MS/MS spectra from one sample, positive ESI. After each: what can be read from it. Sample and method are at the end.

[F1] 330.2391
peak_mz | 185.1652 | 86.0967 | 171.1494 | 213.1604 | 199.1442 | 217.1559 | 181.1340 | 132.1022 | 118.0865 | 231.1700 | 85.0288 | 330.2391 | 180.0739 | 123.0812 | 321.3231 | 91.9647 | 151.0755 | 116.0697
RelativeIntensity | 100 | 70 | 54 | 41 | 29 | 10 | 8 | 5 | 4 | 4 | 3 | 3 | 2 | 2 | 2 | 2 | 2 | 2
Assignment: C16H32N3O4+; most likely C16H31N3O4 as [M+H]+. No structure assigned. Eluted at 2.2 min.
Peak assignments: m/z 330.2391 C16H32N3O4+ precursor | m/z 217.1559 C10H21N2O3+ | m/z 213.1604 C11H21N2O2+ | m/z 199.1442 C10H19N2O2+ | m/z 185.1652 C10H21N2O+ | m/z 181.1340 C10H17N2O+ | m/z 171.1494 C9H19N2O+ | m/z 132.1022 C6H14NO2+ | m/z 86.0967 C5H12N+
Possible structures for C16H31N3O4 [M+H]+ (probability): Leu-Val-Val, CC(C)CC(N)C(=O)NC(C(=O)NC(C(=O)O)C(C)C)C(C)C, p=0.08 | Ile-Val-Val, CCC(C)C(N)C(=O)NC(C(=O)NC(C(=O)O)C(C)C)C(C)C, p=0.04 | not listed, p=0.88

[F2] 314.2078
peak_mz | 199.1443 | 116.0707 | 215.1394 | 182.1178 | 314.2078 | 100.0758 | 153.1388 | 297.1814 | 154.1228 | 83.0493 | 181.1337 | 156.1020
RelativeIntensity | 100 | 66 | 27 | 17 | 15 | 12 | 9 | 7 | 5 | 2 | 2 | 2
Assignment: C15H28N3O4+; most likely C15H27N3O4 as [M+H]+. No structure assigned. Class: Carboxylic acids and derivatives. Eluted at 2.0 min.
Peak assignments: m/z 314.2078 C15H28N3O4+ precursor | m/z 297.1814 C15H25N2O4+ | m/z 215.1394 C10H19N2O3+ | m/z 199.1443 C10H19N2O2+ | m/z 182.1178 C10H16NO2+ | m/z 154.1228 C9H16NO+ | m/z 153.1388 C9H17N2+ | m/z 116.0707 C5H10NO2+ | m/z 100.0758 C5H10NO+

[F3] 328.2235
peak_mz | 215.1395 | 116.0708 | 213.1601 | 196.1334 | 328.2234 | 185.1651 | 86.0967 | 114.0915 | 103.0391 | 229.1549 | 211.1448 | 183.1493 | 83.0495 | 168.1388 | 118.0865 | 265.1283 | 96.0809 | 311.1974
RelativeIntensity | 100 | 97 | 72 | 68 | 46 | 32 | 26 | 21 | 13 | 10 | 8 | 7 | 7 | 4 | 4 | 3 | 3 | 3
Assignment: C16H30N3O4+; most likely C16H29N3O4 as [M+H]+. No structure assigned. Eluted at 2.1 min.
Peak assignments: m/z 328.2234 C16H30N3O4+ precursor | m/z 229.1549 C11H21N2O3+ | m/z 215.1395 C10H19N2O3+ | m/z 213.1601 C11H21N2O2+ | m/z 211.1448 C11H19N2O2+ | m/z 196.1334 C11H18NO2+ | m/z 185.1651 C10H21N2O+ | m/z 183.1493 C10H19N2O+ | m/z 116.0708 C5H10NO2+ | m/z 114.0915 C6H12NO+ | m/z 103.0391 C4H7O3+ | m/z 86.0967 C5H12N+ | m/z 83.0495 C5H7O+
Possible structures for C16H29N3O4 [M+H]+ (probability): CC(C)C(NC(=O)CCCCCN)C(=O)N1CCCC1C(=O)O (in silico), p=0.07 | Leu-Val-Pro, CC(C)CC(N)C(=O)NC(C(=O)N1CCCC1C(=O)O)C(C)C, p=0.04 | not listed, p=0.89

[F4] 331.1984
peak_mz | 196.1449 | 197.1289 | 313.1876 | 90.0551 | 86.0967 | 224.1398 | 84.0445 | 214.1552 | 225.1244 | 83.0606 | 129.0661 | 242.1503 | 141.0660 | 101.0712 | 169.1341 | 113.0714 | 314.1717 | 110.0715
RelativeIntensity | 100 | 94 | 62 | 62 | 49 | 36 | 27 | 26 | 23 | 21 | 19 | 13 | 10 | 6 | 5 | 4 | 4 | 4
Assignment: C14H27N4O5+; most likely C14H26N4O5 as [M+H]+. No structure assigned. Eluted at 1.0 min.
Peak assignments: m/z 313.1876 C14H25N4O4+ | m/z 242.1503 C11H20N3O3+ | m/z 225.1244 C11H17N2O3+ | m/z 224.1398 C11H18N3O2+ | m/z 214.1552 C10H20N3O2+ | m/z 197.1289 C10H17N2O2+ | m/z 196.1449 C10H18N3O+ | m/z 169.1341 C9H17N2O+ | m/z 141.0660 C6H9N2O2+ | m/z 129.0661 C5H9N2O2+ | m/z 113.0714 C5H9N2O+ | m/z 101.0712 C4H9N2O+ | m/z 90.0551 C3H8NO2+ | m/z 86.0967 C5H12N+ | m/z 84.0445 C4H6NO+ | m/z 83.0606 C4H7N2+
Possible structures for C14H26N4O5 [M+H]+ (probability): Gln-Leu-Ala, CC(C)CC(NC(=O)C(N)CCC(N)=O)C(=O)NC(C)C(=O)O, p=0.20 | not listed, p=0.80

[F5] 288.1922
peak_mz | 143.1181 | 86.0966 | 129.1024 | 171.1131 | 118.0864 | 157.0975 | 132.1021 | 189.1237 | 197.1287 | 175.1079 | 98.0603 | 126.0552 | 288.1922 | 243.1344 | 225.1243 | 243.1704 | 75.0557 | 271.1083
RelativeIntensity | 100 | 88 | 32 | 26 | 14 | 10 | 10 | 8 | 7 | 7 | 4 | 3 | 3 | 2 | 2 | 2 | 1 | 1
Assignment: C13H26N3O4+; most likely C13H25N3O4 as [M+H]+. No structure assigned. Eluted at 2.1 min.
Peak assignments: m/z 288.1922 C13H26N3O4+ precursor | m/z 197.1287 C10H17N2O2+ | m/z 189.1237 C8H17N2O3+ | m/z 175.1079 C7H15N2O3+ | m/z 171.1131 C8H15N2O2+ | m/z 157.0975 C7H13N2O2+ | m/z 143.1181 C7H15N2O+ | m/z 132.1021 C6H14NO2+ | m/z 129.1024 C6H13N2O+ | m/z 118.0864 C5H12NO2+ | m/z 98.0603 C5H8NO+ | m/z 86.0966 C5H12N+
Possible structures for C13H25N3O4 [M+H]+ (probability): Gly-Ile-Val, CCC(C)C(NC(=O)CN)C(=O)NC(C(=O)O)C(C)C, p=0.23 | Gly-Leu-Val, CC(C)CC(NC(=O)CN)C(=O)NC(C(=O)O)C(C)C, p=0.07 | not listed, p=0.70

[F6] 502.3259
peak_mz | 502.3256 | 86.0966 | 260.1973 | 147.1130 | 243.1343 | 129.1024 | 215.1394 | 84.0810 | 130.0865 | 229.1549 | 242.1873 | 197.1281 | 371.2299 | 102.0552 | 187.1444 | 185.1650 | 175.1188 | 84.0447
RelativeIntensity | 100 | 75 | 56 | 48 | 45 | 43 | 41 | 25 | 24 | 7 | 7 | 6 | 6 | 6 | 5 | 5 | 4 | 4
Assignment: C23H44N5O7+; most likely C23H43N5O7 as [M+H]+. No structure assigned. Class: Polypeptides. Eluted at 2.0 min.
Peak assignments: m/z 502.3256 C23H44N5O7+ precursor | m/z 371.2299 C17H31N4O5+ | m/z 260.1973 C12H26N3O3+ | m/z 243.1343 C11H19N2O4+ | m/z 242.1873 C12H24N3O2+ | m/z 229.1549 C11H21N2O3+ | m/z 215.1394 C10H19N2O3+ | m/z 197.1281 C10H17N2O2+ | m/z 187.1444 C9H19N2O2+ | m/z 185.1650 C10H21N2O+ | m/z 175.1188 C6H15N4O2+ | m/z 147.1130 C6H15N2O2+ | m/z 130.0865 C6H12NO2+ | m/z 129.1024 C6H13N2O+ | m/z 102.0552 C4H8NO2+ | m/z 86.0966 C5H12N+ | m/z 84.0810 C5H10N+ | m/z 84.0447 C4H6NO+

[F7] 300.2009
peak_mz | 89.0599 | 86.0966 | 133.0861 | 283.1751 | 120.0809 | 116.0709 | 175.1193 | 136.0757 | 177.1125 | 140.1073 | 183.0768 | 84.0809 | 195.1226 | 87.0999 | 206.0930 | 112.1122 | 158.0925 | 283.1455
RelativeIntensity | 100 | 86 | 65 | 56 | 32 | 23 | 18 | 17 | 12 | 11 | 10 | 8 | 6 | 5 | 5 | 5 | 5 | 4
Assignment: Composition C12H30NO7+; not identified further. Class: Organooxygen compounds. Eluted at 2.1 min.
Peak assignments: m/z 283.1751 C12H27O7+ | m/z 195.1226 C8H19O5+ | m/z 133.0861 C6H13O3+ | m/z 89.0599 C4H9O2+

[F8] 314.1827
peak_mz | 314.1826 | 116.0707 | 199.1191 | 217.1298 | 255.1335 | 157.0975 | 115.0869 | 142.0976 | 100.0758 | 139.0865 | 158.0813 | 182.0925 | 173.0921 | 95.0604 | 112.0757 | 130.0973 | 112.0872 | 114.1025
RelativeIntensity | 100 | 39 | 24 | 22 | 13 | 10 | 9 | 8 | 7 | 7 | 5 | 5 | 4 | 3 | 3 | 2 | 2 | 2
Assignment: C13H24N5O4+; most likely C13H23N5O4 as [M+H]+. No structure assigned. Class: Polypeptides. Eluted at 0.8 min.
Peak assignments: m/z 314.1826 C13H24N5O4+ precursor | m/z 255.1335 C12H19N2O4+ | m/z 217.1298 C8H17N4O3+ | m/z 199.1191 C8H15N4O2+ | m/z 182.0925 C8H12N3O2+ | m/z 173.0921 C7H13N2O3+ | m/z 158.0813 C7H12NO3+ | m/z 157.0975 C7H13N2O2+ | m/z 142.0976 C6H12N3O+ | m/z 139.0865 C7H11N2O+ | m/z 130.0973 C5H12N3O+ | m/z 116.0707 C5H10NO2+ | m/z 115.0869 C5H11N2O+ | m/z 114.1025 C5H12N3+ | m/z 112.0872 C5H10N3+ | m/z 112.0757 C6H10NO+ | m/z 100.0758 C5H10NO+ | m/z 95.0604 C5H7N2+
Possible structures for C13H23N5O4 [M+H]+ (probability): CC(=O)NC(CCCNC(=N)N)C(=O)N1CCCC1C(=O)O (in silico), p=0.21 | not listed, p=0.79

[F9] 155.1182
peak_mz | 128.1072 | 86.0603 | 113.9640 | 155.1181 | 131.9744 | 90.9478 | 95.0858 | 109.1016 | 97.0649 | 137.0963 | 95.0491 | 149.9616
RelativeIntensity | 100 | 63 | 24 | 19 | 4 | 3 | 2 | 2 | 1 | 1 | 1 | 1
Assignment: C8H15N2O+; most likely C8H14N2O as [M+H]+. No structure assigned. Eluted at 2.3 min.
Peak assignments: m/z 155.1181 C8H15N2O+ precursor | m/z 128.1072 C7H14NO+ | m/z 86.0603 C4H8NO+
Possible structures for C8H14N2O [M+H]+ (probability): 4-propan-2-ylmorpholine-3-carbonitrile, CC(C)N1CCOCC1C#N, p=0.14 | 2-methyl-2-morpholin-4-ylpropanenitrile, CC(C)(C#N)N1CCOCC1, p=0.03 | not listed, p=0.83

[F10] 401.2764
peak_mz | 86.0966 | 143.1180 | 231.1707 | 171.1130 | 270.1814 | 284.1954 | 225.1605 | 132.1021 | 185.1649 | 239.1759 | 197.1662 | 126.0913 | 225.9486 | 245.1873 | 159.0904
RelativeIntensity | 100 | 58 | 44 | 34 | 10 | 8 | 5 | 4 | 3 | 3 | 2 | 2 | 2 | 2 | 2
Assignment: C19H37N4O5+; most likely C19H36N4O5 as [M+H]+. No structure assigned. Eluted at 2.3 min.
Peak assignments: m/z 270.1814 C13H24N3O3+ | m/z 231.1707 C11H23N2O3+ | m/z 225.1605 C12H21N2O2+ | m/z 171.1130 C8H15N2O2+ | m/z 143.1180 C7H15N2O+ | m/z 132.1021 C6H14NO2+ | m/z 86.0966 C5H12N+

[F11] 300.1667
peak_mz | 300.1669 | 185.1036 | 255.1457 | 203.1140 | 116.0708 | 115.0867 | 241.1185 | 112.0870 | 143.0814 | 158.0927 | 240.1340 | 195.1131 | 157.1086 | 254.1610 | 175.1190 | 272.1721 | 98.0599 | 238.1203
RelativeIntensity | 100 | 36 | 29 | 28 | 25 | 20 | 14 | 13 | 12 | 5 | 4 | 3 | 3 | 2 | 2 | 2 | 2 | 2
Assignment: C12H22N5O4+; most likely C12H21N5O4 as [M+H]+. No structure assigned. Eluted at 0.7 min.
Peak assignments: m/z 300.1669 C12H22N5O4+ precursor | m/z 272.1721 C11H22N5O3+ | m/z 255.1457 C11H19N4O3+ | m/z 254.1610 C11H20N5O2+ | m/z 241.1185 C11H17N2O4+ | m/z 240.1340 C11H18N3O3+ | m/z 203.1140 C7H15N4O3+ | m/z 195.1131 C10H15N2O2+ | m/z 185.1036 C7H13N4O2+ | m/z 175.1190 C6H15N4O2+ | m/z 158.0927 C6H12N3O2+ | m/z 157.1086 C6H13N4O+ | m/z 143.0814 C6H11N2O2+ | m/z 116.0708 C5H10NO2+ | m/z 115.0867 C5H11N2O+ | m/z 112.0870 C5H10N3+ | m/z 98.0599 C5H8NO+
Possible structures for C12H21N5O4 [M+H]+ (probability): N=C(N)NCCCC(NC=O)C(=O)N1CCCC1C(=O)O (in silico), p=0.15 | not listed, p=0.85

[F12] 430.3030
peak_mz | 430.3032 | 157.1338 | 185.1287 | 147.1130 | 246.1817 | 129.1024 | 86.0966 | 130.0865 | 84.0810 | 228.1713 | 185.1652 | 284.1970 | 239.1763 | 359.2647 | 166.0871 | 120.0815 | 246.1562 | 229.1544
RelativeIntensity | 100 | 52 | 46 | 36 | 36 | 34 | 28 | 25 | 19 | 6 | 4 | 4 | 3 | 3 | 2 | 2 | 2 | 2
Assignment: C20H40N5O5+; most likely C20H39N5O5 as [M+H]+. No structure assigned. Class: Polypeptides. Eluted at 0.9 min.
Peak assignments: m/z 430.3032 C20H40N5O5+ precursor | m/z 359.2647 C17H35N4O4+ | m/z 284.1970 C14H26N3O3+ | m/z 246.1817 C11H24N3O3+ | m/z 239.1763 C13H23N2O2+ | m/z 228.1713 C11H22N3O2+ | m/z 185.1652 C10H21N2O+ | m/z 185.1287 C9H17N2O2+ | m/z 166.0871 C9H12NO2+ | m/z 157.1338 C8H17N2O+ | m/z 147.1130 C6H15N2O2+ | m/z 130.0865 C6H12NO2+ | m/z 129.1024 C6H13N2O+ | m/z 120.0815 C8H10N+ | m/z 86.0966 C5H12N+ | m/z 84.0810 C5H10N+
Possible structures for C20H39N5O5 [M+H]+ (probability): CC(C)CC(NC(=O)C(C)N)C(=O)NC(C(=O)NC(CCCCN)C(=O)O)C(C)C (in silico), p=0.08 | CCC(C)C(NC(=O)C(C)N)C(=O)NC(C(=O)NC(CCCCN)C(=O)O)C(C)C (in silico), p=0.05 | not listed, p=0.87

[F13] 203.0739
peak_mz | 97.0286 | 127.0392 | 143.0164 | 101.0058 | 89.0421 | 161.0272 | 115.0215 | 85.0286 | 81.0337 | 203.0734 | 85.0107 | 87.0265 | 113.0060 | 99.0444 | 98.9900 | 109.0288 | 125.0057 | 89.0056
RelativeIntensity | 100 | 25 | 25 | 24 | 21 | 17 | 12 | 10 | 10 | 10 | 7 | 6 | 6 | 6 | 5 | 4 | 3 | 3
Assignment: Ion formula probably C9H15O3S+. Eluted at 0.9 min.
Peak assignments: m/z 203.0734 C9H15O3S+ precursor | m/z 161.0272 C6H9O3S+ | m/z 143.0164 C6H7O2S+ | m/z 127.0392 C6H7O3+ | m/z 115.0215 C5H7OS+ | m/z 113.0060 C5H5OS+ | m/z 109.0288 C6H5O2+ | m/z 101.0058 C4H5OS+ | m/z 99.0444 C5H7O2+ | m/z 98.9900 C4H3OS+ | m/z 97.0286 C5H5O2+ | m/z 89.0421 C4H9S+ | m/z 87.0265 C4H7S+ | m/z 85.0286 C4H5O2+ | m/z 85.0107 C4H5S+ | m/z 81.0337 C5H5O+

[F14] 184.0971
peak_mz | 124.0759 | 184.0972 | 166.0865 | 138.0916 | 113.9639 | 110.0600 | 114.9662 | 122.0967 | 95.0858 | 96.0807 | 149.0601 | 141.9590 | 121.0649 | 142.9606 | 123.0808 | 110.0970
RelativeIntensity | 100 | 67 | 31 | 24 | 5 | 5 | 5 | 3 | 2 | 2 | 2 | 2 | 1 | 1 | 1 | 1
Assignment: C9H14NO3+; most likely C9H13NO3 as [M+H]+. No structure assigned. Eluted at 2.3 min.
Peak assignments: m/z 184.0972 C9H14NO3+ precursor | m/z 166.0865 C9H12NO2+ | m/z 138.0916 C8H12NO+ | m/z 124.0759 C7H10NO+ | m/z 110.0600 C6H8NO+
Possible structures for C9H13NO3 [M+H]+ (probability): CC1(C)OC(=O)C2C(=O)NCCC21, p=0.07 | O=C(O)CC12CCCN1C(=O)CC2 (in silico), p=0.04 | not listed, p=0.89

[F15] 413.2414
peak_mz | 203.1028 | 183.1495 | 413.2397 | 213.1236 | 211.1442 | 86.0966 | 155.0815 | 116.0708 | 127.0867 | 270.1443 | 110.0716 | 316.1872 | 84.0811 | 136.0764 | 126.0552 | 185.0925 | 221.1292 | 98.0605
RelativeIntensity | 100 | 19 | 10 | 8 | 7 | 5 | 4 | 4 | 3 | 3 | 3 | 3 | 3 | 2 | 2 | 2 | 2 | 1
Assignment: C19H33N4O6+; most likely C19H32N4O6 as [M+H]+. No structure assigned. Class: Polypeptides. Eluted at 2.0 min.
Peak assignments: m/z 413.2397 C19H33N4O6+ precursor | m/z 213.1236 C10H17N2O3+ | m/z 211.1442 C11H19N2O2+ | m/z 203.1028 C8H15N2O4+ | m/z 183.1495 C10H19N2O+ | m/z 155.0815 C7H11N2O2+ | m/z 116.0708 C5H10NO2+ | m/z 86.0966 C5H12N+
Possible structures for C19H32N4O6 [M+H]+ (probability): CCC(C)C(NC(=O)C1CCCN1)C(=O)N1CCCC1C(=O)NC(CO)C(=O)O (in silico), p=0.11 | CC(C)CC(NC(=O)C1CCCN1)C(=O)N1CCCC1C(=O)NC(CO)C(=O)O (in silico), p=0.04 | not listed, p=0.85

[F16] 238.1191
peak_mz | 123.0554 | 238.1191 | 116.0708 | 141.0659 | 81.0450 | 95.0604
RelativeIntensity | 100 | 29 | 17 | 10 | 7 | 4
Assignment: C11H16N3O3+; most likely C11H15N3O3 as [M+H]+. No structure assigned. Eluted at 0.8 min.
Peak assignments: m/z 238.1191 C11H16N3O3+ precursor | m/z 141.0659 C6H9N2O2+ | m/z 123.0554 C6H7N2O+ | m/z 116.0708 C5H10NO2+ | m/z 81.0450 C4H5N2+
Possible structures for C11H15N3O3 [M+H]+ (probability): O=C(O)C1CCCN1C(=O)CCc1c[nH]cn1 (in silico), p=0.21 | not listed, p=0.79

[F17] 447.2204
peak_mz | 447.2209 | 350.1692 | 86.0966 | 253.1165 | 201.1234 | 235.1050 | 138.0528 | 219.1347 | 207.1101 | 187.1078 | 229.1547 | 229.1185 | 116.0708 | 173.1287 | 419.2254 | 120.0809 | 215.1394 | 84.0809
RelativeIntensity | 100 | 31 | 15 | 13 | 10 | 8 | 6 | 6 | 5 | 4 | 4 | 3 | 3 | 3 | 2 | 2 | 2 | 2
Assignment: C20H32N4NaO6+; most likely C20H32N4O6 as [M+Na]+. No structure assigned. Class: Polypeptides. Eluted at 2.1 min.
Peak assignments: m/z 447.2209 C20H32N4NaO6+ precursor | m/z 350.1692 C15H25N3NaO5+ | m/z 253.1165 C10H18N2NaO4+ | m/z 235.1050 C10H16N2NaO3+ | m/z 229.1547 C11H21N2O3+ | m/z 229.1185 C10H17N2O4+ | m/z 219.1347 C9H19N2O4+ | m/z 215.1394 C10H19N2O3+ | m/z 207.1101 C9H16N2NaO2+ | m/z 201.1234 C9H17N2O3+ | m/z 187.1078 C8H15N2O3+ | m/z 173.1287 C8H17N2O2+ | m/z 138.0528 C5H9NNaO2+ | m/z 120.0809 C8H10N+ | m/z 116.0708 C5H10NO2+ | m/z 86.0966 C5H12N+ | m/z 84.0809 C5H10N+

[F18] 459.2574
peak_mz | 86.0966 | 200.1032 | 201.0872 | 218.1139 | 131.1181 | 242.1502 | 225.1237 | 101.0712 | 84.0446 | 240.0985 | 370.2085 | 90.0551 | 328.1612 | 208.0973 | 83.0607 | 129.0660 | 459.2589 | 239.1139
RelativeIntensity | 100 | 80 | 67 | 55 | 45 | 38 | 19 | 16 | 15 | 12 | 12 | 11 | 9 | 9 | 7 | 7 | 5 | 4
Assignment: C19H35N6O7+; most likely C19H34N6O7 as [M+H]+. No structure assigned. Eluted at 0.7 min.
Peak assignments: m/z 459.2589 C19H35N6O7+ precursor | m/z 370.2085 C16H28N5O5+ | m/z 328.1612 C13H22N5O5+ | m/z 242.1502 C11H20N3O3+ | m/z 240.0985 C10H14N3O4+ | m/z 239.1139 C10H15N4O3+ | m/z 225.1237 C11H17N2O3+ | m/z 218.1139 C8H16N3O4+ | m/z 208.0973 C11H14NO3+ | m/z 201.0872 C8H13N2O4+ | m/z 200.1032 C8H14N3O3+ | m/z 131.1181 C6H15N2O+ | m/z 129.0660 C5H9N2O2+ | m/z 101.0712 C4H9N2O+ | m/z 90.0551 C3H8NO2+ | m/z 86.0966 C5H12N+ | m/z 84.0446 C4H6NO+ | m/z 83.0607 C4H7N2+
Possible structures for C19H34N6O7 [M+H]+ (probability): CCC(C)C(N)C(=O)NC(CCC(N)=O)C(=O)NC(CCC(N)=O)C(=O)NC(C)C(=O)O (in silico), p=0.09 | CC(C)CC(N)C(=O)NC(CCC(N)=O)C(=O)NC(CCC(N)=O)C(=O)NC(C)C(=O)O (in silico), p=0.04 | not listed, p=0.87

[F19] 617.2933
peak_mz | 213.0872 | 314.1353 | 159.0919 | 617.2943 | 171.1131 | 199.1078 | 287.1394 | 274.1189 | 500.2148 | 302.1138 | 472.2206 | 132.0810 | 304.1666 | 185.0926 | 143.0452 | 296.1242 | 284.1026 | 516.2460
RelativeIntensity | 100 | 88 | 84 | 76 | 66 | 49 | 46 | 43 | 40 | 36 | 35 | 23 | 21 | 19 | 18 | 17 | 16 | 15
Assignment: C29H41N6O9+; most likely C29H40N6O9 as [M+H]+. No structure assigned. Class: Polypeptides. Eluted at 2.2 min.
Peak assignments: m/z 617.2943 C29H41N6O9+ precursor | m/z 516.2460 C25H34N5O7+ | m/z 500.2148 C24H30N5O7+ | m/z 472.2206 C23H30N5O6+ | m/z 314.1353 C13H20N3O6+ | m/z 304.1666 C16H22N3O3+ | m/z 302.1138 C15H16N3O4+ | m/z 296.1242 C13H18N3O5+ | m/z 287.1394 C16H19N2O3+ | m/z 284.1026 C15H14N3O3+ | m/z 274.1189 C14H16N3O3+ | m/z 213.0872 C9H13N2O4+ | m/z 199.1078 C9H15N2O3+ | m/z 185.0926 C8H13N2O3+ | m/z 171.1131 C8H15N2O2+ | m/z 159.0919 C10H11N2+ | m/z 143.0452 C5H7N2O3+ | m/z 132.0810 C9H10N+
Possible structures for C29H40N6O9 [M+H]+ (probability): CC(C)C(NC(=O)C(Cc1c[nH]c2ccccc12)NC(=O)C(CC(=O)O)NC(=O)C1CCCN1C(=O)C(N)C(C)O)C(=O)O (in silico), p=0.20 | not listed, p=0.80

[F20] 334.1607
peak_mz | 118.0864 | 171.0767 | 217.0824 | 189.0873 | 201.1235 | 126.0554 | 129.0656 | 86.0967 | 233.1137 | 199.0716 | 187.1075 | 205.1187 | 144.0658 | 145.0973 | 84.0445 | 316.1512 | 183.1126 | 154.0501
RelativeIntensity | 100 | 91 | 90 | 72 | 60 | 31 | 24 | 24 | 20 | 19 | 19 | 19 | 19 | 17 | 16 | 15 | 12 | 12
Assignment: C13H24N3O7+; most likely C13H23N3O7 as [M+H]+. No structure assigned. Eluted at 0.8 min.
Peak assignments: m/z 316.1512 C13H22N3O6+ | m/z 233.1137 C9H17N2O5+ | m/z 217.0824 C8H13N2O5+ | m/z 205.1187 C8H17N2O4+ | m/z 201.1235 C9H17N2O3+ | m/z 199.0716 C8H11N2O4+ | m/z 189.0873 C7H13N2O4+ | m/z 187.1075 C8H15N2O3+ | m/z 183.1126 C9H15N2O2+ | m/z 171.0767 C7H11N2O3+ | m/z 154.0501 C7H8NO3+ | m/z 145.0973 C6H13N2O2+ | m/z 144.0658 C6H10NO3+ | m/z 129.0656 C5H9N2O2+ | m/z 126.0554 C6H8NO2+ | m/z 118.0864 C5H12NO2+ | m/z 86.0967 C5H12N+ | m/z 84.0445 C4H6NO+
Possible structures for C13H23N3O7 [M+H]+ (probability): Thr-Asp-Val, CC(C)C(NC(=O)C(CC(=O)O)NC(=O)C(N)C(C)O)C(=O)O, p=0.30 | Asp-Thr-Val, CC(C)C(NC(=O)C(NC(=O)C(N)CC(=O)O)C(C)O)C(=O)O, p=0.05 | not listed, p=0.65

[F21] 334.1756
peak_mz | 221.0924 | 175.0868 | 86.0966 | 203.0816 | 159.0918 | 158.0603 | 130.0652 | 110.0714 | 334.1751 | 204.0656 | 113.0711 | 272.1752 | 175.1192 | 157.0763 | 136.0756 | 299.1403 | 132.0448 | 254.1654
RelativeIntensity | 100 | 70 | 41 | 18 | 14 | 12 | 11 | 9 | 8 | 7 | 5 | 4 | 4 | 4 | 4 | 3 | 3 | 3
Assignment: C17H24N3O4+; most likely C17H23N3O4 as [M+H]+. No structure assigned. Eluted at 2.0 min.
Peak assignments: m/z 334.1751 C17H24N3O4+ precursor | m/z 272.1752 C16H22N3O+ | m/z 221.0924 C11H13N2O3+ | m/z 204.0656 C11H10NO3+ | m/z 203.0816 C11H11N2O2+ | m/z 175.0868 C10H11N2O+ | m/z 159.0918 C10H11N2+ | m/z 158.0603 C10H8NO+ | m/z 130.0652 C9H8N+ | m/z 113.0711 C5H9N2O+ | m/z 110.0714 C5H8N3+ | m/z 86.0966 C5H12N+
Possible structures for C17H23N3O4 [M+H]+ (probability): CC(C)CC(N)C(=O)NC(CC1C(=O)Nc2ccccc21)C(=O)O (in silico), p=0.11 | not listed, p=0.89

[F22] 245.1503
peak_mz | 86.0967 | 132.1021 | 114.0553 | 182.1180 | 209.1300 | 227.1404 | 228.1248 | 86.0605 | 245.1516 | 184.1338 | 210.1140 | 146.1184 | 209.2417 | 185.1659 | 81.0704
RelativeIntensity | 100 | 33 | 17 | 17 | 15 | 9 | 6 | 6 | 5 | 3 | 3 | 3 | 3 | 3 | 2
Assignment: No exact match. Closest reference: gamma-Glutamylleucine, CC(C)CC(NC(=O)CCC(N)C(=O)O)C(=O)O ([M+H]+ 261.1445), shifted by -15.9949 (-O). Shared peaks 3, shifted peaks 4. Likely C11H20N2O4, observed as [M+H]+. Reads as one oxygen fewer (a deoxy form). The formula is firmer than the structure. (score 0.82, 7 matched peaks). Eluted at 2.2 min.
Peak assignments: m/z 245.1516 C11H21N2O4+ precursor | m/z 182.1180 C10H16NO2+ | m/z 132.1021 C6H14NO2+ | m/z 114.0553 C5H8NO2+ | m/z 86.0967 C5H12N+ | m/z 86.0605 C4H8NO+

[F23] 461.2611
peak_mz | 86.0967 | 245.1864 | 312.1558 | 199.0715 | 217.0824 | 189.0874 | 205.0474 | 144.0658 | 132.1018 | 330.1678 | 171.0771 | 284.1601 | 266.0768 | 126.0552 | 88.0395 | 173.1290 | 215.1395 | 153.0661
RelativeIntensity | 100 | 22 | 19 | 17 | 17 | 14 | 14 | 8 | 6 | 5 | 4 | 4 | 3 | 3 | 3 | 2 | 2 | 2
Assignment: C20H37N4O8+; most likely C20H36N4O8 as [M+H]+. No structure assigned. Eluted at 2.2 min.
Peak assignments: m/z 312.1558 C14H22N3O5+ | m/z 245.1864 C12H25N2O3+ | m/z 217.0824 C8H13N2O5+ | m/z 199.0715 C8H11N2O4+ | m/z 189.0874 C7H13N2O4+ | m/z 171.0771 C7H11N2O3+ | m/z 144.0658 C6H10NO3+ | m/z 132.1018 C6H14NO2+ | m/z 86.0967 C5H12N+

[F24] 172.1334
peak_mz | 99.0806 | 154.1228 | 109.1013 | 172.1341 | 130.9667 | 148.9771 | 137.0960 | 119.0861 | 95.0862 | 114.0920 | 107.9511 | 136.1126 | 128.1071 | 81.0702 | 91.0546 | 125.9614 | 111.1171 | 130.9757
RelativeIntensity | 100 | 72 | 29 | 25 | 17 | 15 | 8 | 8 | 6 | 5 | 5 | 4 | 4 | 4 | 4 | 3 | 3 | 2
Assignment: Composition C9H18NO2+; not identified further. Eluted at 2.2 min.
Peak assignments: m/z 172.1341 C9H18NO2+ precursor | m/z 154.1228 C9H16NO+ | m/z 137.0960 C9H13O+ | m/z 136.1126 C9H14N+ | m/z 128.1071 C7H14NO+ | m/z 119.0861 C9H11+ | m/z 114.0920 C6H12NO+ | m/z 109.1013 C8H13+ | m/z 99.0806 C6H11O+ | m/z 95.0862 C7H11+

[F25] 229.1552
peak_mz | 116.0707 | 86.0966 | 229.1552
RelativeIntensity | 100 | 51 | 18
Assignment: C11H21N2O3+; most likely C11H20N2O3 as [M+H]+. No structure assigned. Class: Carboxylic acids and derivatives. Eluted at 2.0 min.
Peak assignments: m/z 229.1552 C11H21N2O3+ precursor | m/z 116.0707 C5H10NO2+ | m/z 86.0966 C5H12N+
Possible structures for C11H20N2O3 [M+H]+ (probability): H-Ile-Pro-OH, CCC(C)C(N)C(=O)N1CCCC1C(=O)O, p=0.29 | Leucylproline, CC(C)CC(N)C(=O)N1CCCC1C(=O)O, p=0.17 | not listed, p=0.54

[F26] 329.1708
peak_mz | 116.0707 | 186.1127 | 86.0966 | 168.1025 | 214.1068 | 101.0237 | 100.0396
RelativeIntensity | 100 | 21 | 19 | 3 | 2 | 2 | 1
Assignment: C15H25N2O6+; most likely C15H24N2O6 as [M+H]+. No structure assigned. Class: Carboxylic acids and derivatives. Eluted at 2.3 min.
Peak assignments: m/z 186.1127 C9H16NO3+ | m/z 116.0707 C5H10NO2+ | m/z 86.0966 C5H12N+
Possible structures for C15H24N2O6 [M+H]+ (probability): CCC(C)C(NC(=O)CCC(=O)O)C(=O)N1CCCC1C(=O)O (in silico), p=0.16 | CC(C)CC(NC(=O)CC(O)C=O)C(=O)N1CCCC1C(=O)O, p=0.05 | not listed, p=0.79

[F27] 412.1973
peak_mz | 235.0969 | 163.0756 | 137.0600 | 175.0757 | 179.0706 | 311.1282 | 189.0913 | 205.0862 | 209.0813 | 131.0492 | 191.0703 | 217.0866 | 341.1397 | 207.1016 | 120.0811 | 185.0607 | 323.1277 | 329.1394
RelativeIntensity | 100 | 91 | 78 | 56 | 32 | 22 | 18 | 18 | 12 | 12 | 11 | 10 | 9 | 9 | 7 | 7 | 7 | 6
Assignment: C20H30NO8+; most likely C20H26O8 as [M+NH4]+. No structure assigned. Eluted at 2.2 min.
Peak assignments: m/z 341.1397 C20H21O5+ | m/z 329.1394 C19H21O5+ | m/z 323.1277 C20H19O4+ | m/z 311.1282 C19H19O4+ | m/z 235.0969 C13H15O4+ | m/z 217.0866 C13H13O3+ | m/z 209.0813 C11H13O4+ | m/z 207.1016 C12H15O3+ | m/z 205.0862 C12H13O3+ | m/z 191.0703 C11H11O3+ | m/z 189.0913 C12H13O2+ | m/z 185.0607 C12H9O2+ | m/z 179.0706 C10H11O3+ | m/z 175.0757 C11H11O2+ | m/z 163.0756 C10H11O2+ | m/z 137.0600 C8H9O2+ | m/z 131.0492 C9H7O+

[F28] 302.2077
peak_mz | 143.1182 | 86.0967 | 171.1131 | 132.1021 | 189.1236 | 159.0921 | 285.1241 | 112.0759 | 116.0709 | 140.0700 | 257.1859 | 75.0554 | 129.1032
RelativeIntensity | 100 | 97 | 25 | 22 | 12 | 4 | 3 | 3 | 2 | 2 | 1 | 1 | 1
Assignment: C14H28N3O4+; most likely C14H27N3O4 as [M+H]+. No structure assigned. Eluted at 2.2 min.
Peak assignments: m/z 189.1236 C8H17N2O3+ | m/z 171.1131 C8H15N2O2+ | m/z 159.0921 C10H11N2+ | m/z 143.1182 C7H15N2O+ | m/z 132.1021 C6H14NO2+ | m/z 86.0967 C5H12N+
Possible structures for C14H27N3O4 [M+H]+ (probability): CC(C)CC(N)C(=O)NCC(=O)NC(CC(C)C)C(=O)O, p=0.13 | Leu-Gly-Ile, CCC(C)C(NC(=O)CNC(=O)C(N)CC(C)C)C(=O)O, p=0.08 | Ile-Gly-Leu, CCC(C)C(N)C(=O)NCC(=O)NC(CC(C)C)C(=O)O, p=0.07 | Ile-Gly-Ile, CCC(C)C(N)C(=O)NCC(=O)NC(C(=O)O)C(C)CC, p=0.05 | not listed, p=0.67

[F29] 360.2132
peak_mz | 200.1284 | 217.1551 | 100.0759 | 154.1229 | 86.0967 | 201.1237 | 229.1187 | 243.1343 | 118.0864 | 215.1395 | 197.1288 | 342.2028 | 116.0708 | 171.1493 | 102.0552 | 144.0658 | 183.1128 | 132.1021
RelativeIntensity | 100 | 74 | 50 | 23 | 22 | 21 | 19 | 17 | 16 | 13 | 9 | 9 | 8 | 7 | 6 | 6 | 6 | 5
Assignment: C16H30N3O6+; most likely C16H29N3O6 as [M+H]+. No structure assigned. Eluted at 2.1 min.
Peak assignments: m/z 342.2028 C16H28N3O5+ | m/z 243.1343 C11H19N2O4+ | m/z 229.1187 C10H17N2O4+ | m/z 217.1551 C10H21N2O3+ | m/z 215.1395 C10H19N2O3+ | m/z 201.1237 C9H17N2O3+ | m/z 200.1284 C10H18NO3+ | m/z 197.1288 C10H17N2O2+ | m/z 183.1128 C9H15N2O2+ | m/z 171.1493 C9H19N2O+ | m/z 154.1229 C9H16NO+ | m/z 144.0658 C6H10NO3+ | m/z 132.1021 C6H14NO2+ | m/z 118.0864 C5H12NO2+ | m/z 116.0708 C5H10NO2+ | m/z 102.0552 C4H8NO2+ | m/z 100.0759 C5H10NO+ | m/z 86.0967 C5H12N+

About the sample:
Organism: Mus musculus
Mass spectrometer: Q Exactive
Preparation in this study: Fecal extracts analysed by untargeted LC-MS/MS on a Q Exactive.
Run details: treatment: BSH inactive (BSH-); material: feces; medium: high-fat diet
Title: BSH diet mouse fecal QE
Keywords: bile, bile salt hydrolase, diet, fecal
Repository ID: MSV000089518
